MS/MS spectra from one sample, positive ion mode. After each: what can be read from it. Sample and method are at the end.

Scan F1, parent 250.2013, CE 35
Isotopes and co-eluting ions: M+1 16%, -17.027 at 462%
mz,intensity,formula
57.0338,100,C3H5O+
59.0495,41,C3H7O+
157.1227,13,C9H17O2+
115.0758,9,C6H11O2+
176.8751,8,
99.0809,8,C6H11O+
233.1751,6,C12H25O4+
143.1636,6,
208.9512,6,
59.9020,6,
77.8846,5,
170.8573,5,
What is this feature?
Ion formula probably C12H28NO4+. Elutes at 21.7 min.
Possible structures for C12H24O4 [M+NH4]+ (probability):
  0.31 C=CCOCC(C)OCC(C)OCC(C)O
  0.05 2-[2-(2-prop-2-enoxypropoxy)propoxy]propan-1-ol, C=CCOC(C)COC(C)COC(C)CO
  0.64 other

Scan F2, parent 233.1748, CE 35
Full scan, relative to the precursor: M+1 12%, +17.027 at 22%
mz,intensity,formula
57.0337,100,C3H5O+
59.0494,94,C3H7O+
114.8936,29,
122.8705,28,
Identity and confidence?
Composition C12H25O4+; not identified further. Elutes at 21.7 min.
Possible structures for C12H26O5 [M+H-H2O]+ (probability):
  0.22 Tetrapropylene glycol, CC(O)COC(C)COC(C)COC(C)CO
  0.78 other

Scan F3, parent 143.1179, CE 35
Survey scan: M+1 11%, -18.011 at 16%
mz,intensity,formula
143.1186,100,C7H15N2O+ (precursor)
125.1077,37,C7H13N2+
84.0810,22,C5H10N+
71.0606,16,C3H7N2+
96.0808,14,C6H10N+
105.0651,11,
What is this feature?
Likely formula C7H14N2O ([M+H]+, ion C7H15N2O+). Elutes at 21.7 min.
Possible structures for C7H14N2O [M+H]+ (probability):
  0.09 1,4-diazabicyclo[2.2.2]octan-2-ylmethanol, OCC1CN2CCN1CC2
  0.06 [O-][N+]12CCCN(CCC1)C2 (in silico)
  0.04 N-(4-methyl-3,4,5,6-tetrahydro-2H-azepin-7-yl)hydroxylamine, CC1CCN=C(NO)CC1
  0.81 other

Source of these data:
Organism: Vibrio cholerae
Acquired on: Thermo Fusion Orbitrap
Sample: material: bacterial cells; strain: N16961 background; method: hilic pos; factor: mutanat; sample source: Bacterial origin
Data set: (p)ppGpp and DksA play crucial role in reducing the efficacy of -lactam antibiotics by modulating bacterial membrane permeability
